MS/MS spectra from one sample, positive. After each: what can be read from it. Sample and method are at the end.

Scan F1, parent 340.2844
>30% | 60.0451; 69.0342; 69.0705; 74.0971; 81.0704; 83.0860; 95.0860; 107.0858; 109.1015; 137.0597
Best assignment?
Ion formula C20H38NO3+; adduct and structure open. (p = 1.00). Observed at 544 s.

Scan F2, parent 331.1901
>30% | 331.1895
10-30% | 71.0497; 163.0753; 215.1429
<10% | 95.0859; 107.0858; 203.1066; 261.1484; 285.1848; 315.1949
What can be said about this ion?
Likely formula C20H26O4 ([M+H]+, ion C20H27O4+). (p = 0.93). Observed at 553 s.

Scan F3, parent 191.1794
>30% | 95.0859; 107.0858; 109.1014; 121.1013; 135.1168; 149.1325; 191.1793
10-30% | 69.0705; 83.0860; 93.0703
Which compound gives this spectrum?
Ion formula C14H23+; adduct and structure open. Possibly formed in the source. (p = 1.00). Observed at 551 s.

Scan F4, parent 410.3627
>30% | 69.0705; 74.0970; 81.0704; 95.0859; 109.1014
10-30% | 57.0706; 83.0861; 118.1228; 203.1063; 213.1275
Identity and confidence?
Ion formula C25H48NO3+; adduct and structure open. (p = 0.91). Observed at 546 s.

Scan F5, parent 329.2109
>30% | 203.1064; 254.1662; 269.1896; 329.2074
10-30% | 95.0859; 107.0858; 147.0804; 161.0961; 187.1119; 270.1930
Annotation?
Ion formula C21H29O3+; adduct and structure open. (p = 1.00). Observed at 556 s.

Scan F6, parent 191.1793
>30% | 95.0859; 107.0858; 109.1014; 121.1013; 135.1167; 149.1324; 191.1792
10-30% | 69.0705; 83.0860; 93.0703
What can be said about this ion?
Ion formula C14H23+; adduct and structure open. (p = 1.00). Observed at 558 s.

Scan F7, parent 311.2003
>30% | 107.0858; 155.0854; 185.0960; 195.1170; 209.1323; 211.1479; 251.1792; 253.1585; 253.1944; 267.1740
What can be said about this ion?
Ion formula C21H27O2+; adduct and structure open. (p = 0.99). Observed at 554 s.
Ranked candidates: 0.07 methyl 7-oxodehydroabietate, COC(=O)C1(C)CCCC2(C)c3ccc(C(C)C)cc3C(=O)CC12 as [M+H-H2O]+ | 0.04 COC(=O)C1(C)CCCC2(C)c3ccc(C(C)(C)OO)cc3CCC12 as [M+H-2H2O]+ | 0.89 not listed

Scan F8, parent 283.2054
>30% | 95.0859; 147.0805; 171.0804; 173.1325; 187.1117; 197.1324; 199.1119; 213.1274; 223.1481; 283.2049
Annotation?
Ion formula C20H27O+; adduct and structure open. (p = 1.00). Observed at 542 s.

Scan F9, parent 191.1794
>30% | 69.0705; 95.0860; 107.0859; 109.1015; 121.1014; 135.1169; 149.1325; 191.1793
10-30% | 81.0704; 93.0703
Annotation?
Ion formula C14H23+; adduct and structure open. Possibly formed in the source. (p = 1.00). Observed at 546 s.

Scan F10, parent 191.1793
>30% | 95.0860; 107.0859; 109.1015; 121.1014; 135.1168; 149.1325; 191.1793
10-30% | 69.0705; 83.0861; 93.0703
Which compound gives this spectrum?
Ion formula C14H23+; adduct and structure open. (p = 1.00). Observed at 564 s.

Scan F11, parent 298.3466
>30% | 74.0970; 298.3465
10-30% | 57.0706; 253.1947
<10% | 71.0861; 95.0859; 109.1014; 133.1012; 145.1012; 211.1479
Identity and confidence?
Ion formula C20H44N+; adduct and structure open. Likely class: Organonitrogen compounds. (p = 0.96). Observed at 573 s.

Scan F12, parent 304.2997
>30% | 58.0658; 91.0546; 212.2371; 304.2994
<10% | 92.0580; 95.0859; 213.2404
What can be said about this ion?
Benzododecinium, CCCCCCCCCCCC[N+](C)(C)Cc1ccccc1 or a close isomer (C21H38N, [M]+). Likely class: Benzene and substituted derivatives. (p = 0.96). Observed at 543 s.
Ranked candidates for C21H38N [M]+: 0.96 Benzododecinium, CCCCCCCCCCCC[N+](C)(C)Cc1ccccc1 | 0.04 not listed

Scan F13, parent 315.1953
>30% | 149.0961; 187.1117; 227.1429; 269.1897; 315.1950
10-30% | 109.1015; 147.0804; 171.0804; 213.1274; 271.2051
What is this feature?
Ion formula C20H27O3+; adduct and structure open. Likely class: Prenol lipids. (p = 1.00). Observed at 542 s.

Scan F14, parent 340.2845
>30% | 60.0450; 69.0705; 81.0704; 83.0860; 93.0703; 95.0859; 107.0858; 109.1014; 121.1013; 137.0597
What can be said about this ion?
Ion formula C20H38NO3+; adduct and structure open. (p = 1.00). Observed at 552 s.

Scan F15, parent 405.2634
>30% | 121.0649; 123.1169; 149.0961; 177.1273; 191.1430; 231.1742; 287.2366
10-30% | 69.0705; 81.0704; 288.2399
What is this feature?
Likely formula C24H36O5 ([M+H]+, ion C24H37O5+). (p = 0.95). Observed at 567 s.

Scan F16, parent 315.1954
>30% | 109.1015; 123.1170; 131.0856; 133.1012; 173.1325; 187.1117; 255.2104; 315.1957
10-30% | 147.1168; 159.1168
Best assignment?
Ion formula C20H27O3+; adduct and structure open. Likely class: Prenol lipids. (p = 1.00). Observed at 549 s.

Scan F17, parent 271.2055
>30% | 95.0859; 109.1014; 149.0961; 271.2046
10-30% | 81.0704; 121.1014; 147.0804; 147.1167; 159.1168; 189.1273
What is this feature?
Ion formula C19H27O+; adduct and structure open. (p = 1.00). Observed at 540 s.

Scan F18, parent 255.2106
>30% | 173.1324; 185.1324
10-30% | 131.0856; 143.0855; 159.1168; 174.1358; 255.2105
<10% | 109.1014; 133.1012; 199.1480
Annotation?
Ion formula C19H27+; adduct and structure open. (p = 1.00). Observed at 564 s.
Ranked candidates: 0.38 18-Norabieta-8,11,13-trien-4-ol, CC(C)c1ccc2c(c1)CCC1C(C)(O)CCCC21C as [M+H-H2O]+ | 0.17 C=C1CCCC2(C)c3ccc(C(C)C)cc3CCC12 as [M+H]+ | 0.04 CC1=CCC2(C)c3ccc(C(C)C)cc3CCC2C1 as [M+H]+ | 0.41 not listed

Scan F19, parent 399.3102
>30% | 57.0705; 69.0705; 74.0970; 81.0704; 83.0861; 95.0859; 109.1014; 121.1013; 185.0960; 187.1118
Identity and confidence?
Ion formula C23H43O5+; adduct and structure open. This ion alone may not settle the call. (p = 0.91). Observed at 571 s.

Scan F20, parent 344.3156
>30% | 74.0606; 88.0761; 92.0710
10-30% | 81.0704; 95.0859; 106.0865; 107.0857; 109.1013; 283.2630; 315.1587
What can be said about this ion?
Ion formula C20H42NO3+; adduct and structure open. (p = 1.00). Observed at 570 s.

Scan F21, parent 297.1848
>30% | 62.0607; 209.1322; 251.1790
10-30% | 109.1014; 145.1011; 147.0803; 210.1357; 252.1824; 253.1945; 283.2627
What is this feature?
Ion formula C20H25O2+; adduct and structure open. (p = 1.00). Observed at 559 s.

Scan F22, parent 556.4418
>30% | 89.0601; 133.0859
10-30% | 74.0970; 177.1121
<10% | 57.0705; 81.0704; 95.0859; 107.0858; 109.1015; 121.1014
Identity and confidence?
Ion formula C28H62NO9+; adduct and structure open. Likely class: Organooxygen compounds. (p = 1.00). Observed at 571 s.

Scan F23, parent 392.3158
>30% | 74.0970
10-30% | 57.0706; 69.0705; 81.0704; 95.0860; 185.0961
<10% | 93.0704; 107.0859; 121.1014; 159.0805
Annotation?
Ion formula C24H42NO3+; adduct and structure open. (p = 0.98). Observed at 547 s.

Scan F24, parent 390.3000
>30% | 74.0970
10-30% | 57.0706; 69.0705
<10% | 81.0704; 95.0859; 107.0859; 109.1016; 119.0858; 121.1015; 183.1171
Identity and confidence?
Ion formula C24H40NO3+; adduct and structure open. (p = 0.99). Observed at 542 s.

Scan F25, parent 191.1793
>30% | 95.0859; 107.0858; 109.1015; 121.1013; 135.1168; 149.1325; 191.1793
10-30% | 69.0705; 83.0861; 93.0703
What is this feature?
Ion formula C14H23+; adduct and structure open. (p = 1.00). Observed at 569 s.

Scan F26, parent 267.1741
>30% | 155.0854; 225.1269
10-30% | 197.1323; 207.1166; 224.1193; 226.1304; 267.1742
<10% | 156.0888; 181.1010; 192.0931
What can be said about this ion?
Ion formula C19H23O+; adduct and structure open. (p = 1.00). Observed at 570 s.

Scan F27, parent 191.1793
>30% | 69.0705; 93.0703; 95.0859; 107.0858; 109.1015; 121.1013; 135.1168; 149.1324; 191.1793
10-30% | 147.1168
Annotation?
Ion formula C14H23+; adduct and structure open. (p = 1.00). Observed at 540 s.

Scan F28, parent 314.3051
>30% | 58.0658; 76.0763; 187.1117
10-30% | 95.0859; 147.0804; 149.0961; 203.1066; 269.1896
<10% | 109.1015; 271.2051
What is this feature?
Likely formula C19H39NO2 ([M+H]+, ion C19H40NO2+). Likely class: Fatty Acyls. (p = 0.95). Observed at 568 s.

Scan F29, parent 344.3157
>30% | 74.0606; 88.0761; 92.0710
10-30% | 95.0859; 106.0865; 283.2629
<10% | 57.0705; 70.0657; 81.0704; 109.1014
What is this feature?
Ion formula C20H42NO3+; adduct and structure open. (p = 1.00). Observed at 563 s.

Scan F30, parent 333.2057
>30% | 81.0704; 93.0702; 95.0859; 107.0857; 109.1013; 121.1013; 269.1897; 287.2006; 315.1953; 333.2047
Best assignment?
Ion formula C20H29O4+; adduct and structure open. (p = 1.00). Observed at 569 s.

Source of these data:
Source given for the study: environmental samples
MS platform: Q Exactive HF
Preparation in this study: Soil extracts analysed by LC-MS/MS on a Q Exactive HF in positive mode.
Material: forest soil
Setting: forest
Method: positive mode LC-MS/MS, Q Exactive HF
Title: Tuebingen Forest Soil Meta-Metabolome
